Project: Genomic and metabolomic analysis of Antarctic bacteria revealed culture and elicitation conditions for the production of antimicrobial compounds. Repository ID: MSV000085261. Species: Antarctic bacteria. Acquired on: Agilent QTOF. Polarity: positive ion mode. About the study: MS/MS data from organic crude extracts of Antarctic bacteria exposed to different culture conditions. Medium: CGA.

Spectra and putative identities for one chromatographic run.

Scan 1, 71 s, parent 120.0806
> 50.001 100.0 [C3N+],
> 51.009 64.4,
> 52.012 4.7,
> 53.023 3.2,
> 61.999 8.0,
> 63.005 10.4,
> 65.020 2.6,
> 72.985 4.2,
> 77.020 2.6
Annotation: Composition C8H10N+; not identified further. (p = 0.99)

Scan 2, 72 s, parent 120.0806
> 50.001 72.9 [C3N+],
> 51.009 100.0,
> 52.013 10.7,
> 60.992 10.6,
> 61.999 6.9,
> 65.020 13.7,
> 74.005 4.4,
> 75.000 9.6
Annotation: Composition C8H10N+; not identified further. (p = 0.99)

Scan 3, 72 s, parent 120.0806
> 50.001 47.8 [C3N+],
> 51.009 100.0,
> 52.015 12.0,
> 53.023 3.0,
> 61.996 14.1,
> 63.006 9.6,
> 65.020 6.5,
> 73.995 5.6,
> 77.015 15.4
Annotation: Composition C8H10N+; not identified further. (p = 0.99)

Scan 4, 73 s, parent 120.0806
> 50.001 53.2 [C3N+],
> 51.009 100.0,
> 52.012 10.7,
> 61.998 3.7,
> 63.003 6.9,
> 75.001 5.8
Annotation: Composition C8H10N+; not identified further. (p = 0.99)

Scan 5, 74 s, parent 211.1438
> 51.023 16.1 [C4H3+],
> 53.037 3.6,
> 70.065 100.0 [C4H8N+],
> 85.038 8.3,
> 97.035 6.1,
> 97.072 8.1
Annotation: Likely formula C11H18N2O2 ([M+H]+, ion C11H19N2O2+). (p = 0.96).
Chance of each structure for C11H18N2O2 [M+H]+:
- Cyclo(proline-leucine), CC(C)CC1NC(=O)C2CCCN2C1=O: 0.50
- not listed: 0.50

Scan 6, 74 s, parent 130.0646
> 50.015 20.8,
> 51.022 100.0 [C4H3+],
> 52.026 3.2,
> 62.014 14.6,
> 63.023 6.9 [C5H3+],
> 64.032 5.0,
> 74.015 9.5,
> 75.021 5.1,
> 77.035 3.4
Annotation: [M+H]+, C9H7N, c1ccc2ncccc2c1, Quinoline [level 2] Stereochemistry is not determined.

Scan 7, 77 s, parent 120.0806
> 50.002 40.9 [C3N+],
> 51.009 100.0,
> 52.015 3.2,
> 53.924 6.5,
> 60.991 3.6,
> 63.005 5.0,
> 65.022 16.3,
> 67.905 7.1,
> 76.009 4.3,
> 77.018 5.5
Annotation: Composition C8H10N+; not identified further. (p = 0.99)

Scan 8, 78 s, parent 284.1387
> 51.022 13.3 [C4H3+],
> 68.963 5.0,
> 70.063 14.2,
> 77.038 100.0 [C6H5+],
> 78.041 9.4,
> 89.037 4.1,
> 102.046 3.8,
> 103.054 54.9 [C8H7+],
> 104.058 4.3,
> 115.054 10.6 [C9H7+],
> 116.053 7.8,
> 128.047 5.8,
> 130.065 62.0 [C9H8N+],
> 130.172 2.9,
> 131.068 5.5,
> 132.079 2.7 [C9H10N+],
> 157.078 4.1
Annotation: C16H17N3O2, [M+H]+: cyclo(L-Trp-L-Pro) or an isomer (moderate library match). O=C1NC(Cc2c[nH]c3ccccc23)C(=O)N2CCCC12

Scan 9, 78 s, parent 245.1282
> 54.032 11.8 [C3H4N+],
> 65.036 3.5,
> 67.039 14.4,
> 68.049 6.8 [C4H6N+],
> 70.027 3.1,
> 70.065 100.0 [C4H8N+],
> 71.067 11.2,
> 71.989 7.1,
> 77.038 29.3 [C6H5+],
> 78.034 16.7 [C5H4N+],
> 89.040 6.7 [C7H5+],
> 91.054 10.4 [C7H7+],
> 102.965 2.5,
> 104.048 2.8,
> 106.039 3.0,
> 117.058 5.9,
> 125.069 7.3 [C6H9N2O+],
> 134.070 4.7,
> 190.065 2.8
Annotation: Likely formula C14H16N2O2 ([M+H]+, ion C14H17N2O2+). (p = 0.99).
Chance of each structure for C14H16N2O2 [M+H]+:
- cyclo(L-Phe-D-Pro), O=C1NC(Cc2ccccc2)C(=O)N2CCCC12: 0.48
- not listed: 0.52

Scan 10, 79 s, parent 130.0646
> 50.014 34.1,
> 51.022 100.0 [C4H3+],
> 52.023 7.3,
> 61.007 8.2,
> 62.930 4.3,
> 63.024 8.3 [C5H3+],
> 64.025 5.7,
> 74.013 6.5,
> 77.035 3.2,
> 86.011 4.4,
> 89.037 12.0
Annotation: Formula C9H7N, ion [M+H]+. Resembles Quinoline (c1ccc2ncccc2c1) but not peak for peak; possibly an isomer. Possibly an in-source product of 8.

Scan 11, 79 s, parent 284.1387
> 51.021 4.2 [C4H3+],
> 59.988 4.7,
> 69.985 6.3,
> 70.063 6.4,
> 75.022 6.2,
> 77.038 100.0 [C6H5+],
> 79.033 5.9,
> 97.045 5.1,
> 98.063 6.1,
> 102.048 5.5,
> 103.053 82.3 [C8H7+],
> 104.058 15.4,
> 105.059 4.1,
> 115.052 16.3,
> 117.055 8.2,
> 128.046 11.1 [C4H6N3O2+],
> 130.064 87.3 [C9H8N+],
> 131.067 8.7,
> 132.081 9.3 [C9H10N+],
> 143.070 4.1,
> 154.065 6.9,
> 227.070 4.9,
> 255.084 6.1
Annotation: Formula C16H17N3O2, ion [M+H]+. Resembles cyclo(L-Trp-L-Pro) (O=C1NC(Cc2c[nH]c3ccccc23)C(=O)N2CCCC12) but not peak for peak; possibly an isomer.

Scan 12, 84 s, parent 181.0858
> 50.014 27.1,
> 51.022 100.0 [C4H3+],
> 52.030 13.9,
> 53.002 19.7 [C3HO+],
> 53.038 16.6 [C4H5+],
> 54.007 7.1,
> 55.020 18.7,
> 61.006 12.7,
> 62.015 27.9,
> 63.022 63.8 [C5H3+],
> 64.022 6.3,
> 65.036 26.4,
> 67.053 17.2 [C5H7+],
> 77.039 63.8 [C6H5+],
> 78.050 6.2,
> 79.051 17.0,
> 87.020 9.4,
> 89.040 17.1,
> 90.046 11.4,
> 166.061 29.1,
> 175.050 6.0
Annotation: Likely formula C10H12O3 ([M+H]+, ion C10H13O3+). (p = 0.91).
Chance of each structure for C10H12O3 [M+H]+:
- Anisyl acetate, COc1ccc(COC(C)=O)cc1: 0.36
- CC1CC(=O)c2c(CO)coc2C1: 0.07
- not listed: 0.57

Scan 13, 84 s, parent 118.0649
> 50.014 98.7,
> 51.022 62.2 [C4H3+],
> 52.030 15.7,
> 62.014 38.0,
> 63.023 100.0 [C5H3+],
> 74.015 8.8,
> 79.039 3.6,
> 89.037 53.2 [C7H5+],
> 90.040 23.4
Annotation: Composition C8H8N+; not identified further. Class: Indoles and derivatives. (p = 1.00)

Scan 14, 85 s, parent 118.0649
> 50.014 17.6,
> 51.021 27.0,
> 52.029 14.4,
> 58.064 5.7,
> 61.007 5.9,
> 62.015 24.6,
> 63.022 100.0 [C5H3+],
> 64.028 12.6,
> 65.036 10.5,
> 66.035 4.5 [C4H4N+],
> 75.021 5.2,
> 89.037 12.3 [C7H5+],
> 90.040 19.6
Annotation: Composition C8H8N+; not identified further. (p = 1.00)

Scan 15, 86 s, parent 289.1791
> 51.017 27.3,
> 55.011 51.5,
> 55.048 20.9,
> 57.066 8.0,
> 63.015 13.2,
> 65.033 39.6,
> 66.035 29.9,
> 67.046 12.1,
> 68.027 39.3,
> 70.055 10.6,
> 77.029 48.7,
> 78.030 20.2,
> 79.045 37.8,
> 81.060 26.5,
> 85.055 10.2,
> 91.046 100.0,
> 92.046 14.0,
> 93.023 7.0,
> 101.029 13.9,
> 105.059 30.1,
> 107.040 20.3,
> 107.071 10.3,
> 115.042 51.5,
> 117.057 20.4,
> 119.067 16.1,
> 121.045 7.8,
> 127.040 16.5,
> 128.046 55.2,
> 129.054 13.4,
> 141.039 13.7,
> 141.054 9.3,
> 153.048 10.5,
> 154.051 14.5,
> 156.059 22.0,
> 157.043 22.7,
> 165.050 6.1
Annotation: Not annotated.

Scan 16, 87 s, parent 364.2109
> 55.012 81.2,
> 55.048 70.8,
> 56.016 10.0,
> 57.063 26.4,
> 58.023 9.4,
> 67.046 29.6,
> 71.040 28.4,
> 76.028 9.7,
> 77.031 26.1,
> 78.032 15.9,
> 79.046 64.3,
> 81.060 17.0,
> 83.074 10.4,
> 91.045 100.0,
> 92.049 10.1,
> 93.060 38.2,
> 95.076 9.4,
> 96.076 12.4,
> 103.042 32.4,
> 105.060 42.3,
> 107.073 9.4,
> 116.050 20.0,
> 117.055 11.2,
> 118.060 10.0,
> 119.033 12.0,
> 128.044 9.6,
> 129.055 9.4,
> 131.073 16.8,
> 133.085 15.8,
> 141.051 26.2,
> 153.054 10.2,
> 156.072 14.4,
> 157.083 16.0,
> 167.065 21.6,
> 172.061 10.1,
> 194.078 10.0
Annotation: No confident match or formula.

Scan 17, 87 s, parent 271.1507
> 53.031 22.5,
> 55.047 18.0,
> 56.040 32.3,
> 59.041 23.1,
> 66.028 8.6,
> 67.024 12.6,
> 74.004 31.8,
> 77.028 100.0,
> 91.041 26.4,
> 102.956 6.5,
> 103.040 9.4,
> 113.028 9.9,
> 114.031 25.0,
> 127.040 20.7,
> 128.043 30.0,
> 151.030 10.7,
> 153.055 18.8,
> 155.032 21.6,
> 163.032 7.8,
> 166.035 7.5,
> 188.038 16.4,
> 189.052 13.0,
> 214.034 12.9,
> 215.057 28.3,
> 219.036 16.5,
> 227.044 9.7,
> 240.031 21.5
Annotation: Unassigned.

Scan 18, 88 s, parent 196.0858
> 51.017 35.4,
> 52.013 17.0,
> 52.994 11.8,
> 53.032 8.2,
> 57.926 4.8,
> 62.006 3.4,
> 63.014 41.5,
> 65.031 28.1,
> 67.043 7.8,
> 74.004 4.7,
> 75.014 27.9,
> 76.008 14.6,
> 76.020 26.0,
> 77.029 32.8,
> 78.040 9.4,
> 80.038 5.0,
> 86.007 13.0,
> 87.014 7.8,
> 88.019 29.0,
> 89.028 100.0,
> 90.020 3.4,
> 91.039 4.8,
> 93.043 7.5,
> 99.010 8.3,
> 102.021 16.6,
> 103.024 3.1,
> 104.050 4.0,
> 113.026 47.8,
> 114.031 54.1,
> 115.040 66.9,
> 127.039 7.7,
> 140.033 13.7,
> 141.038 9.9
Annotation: No annotation.
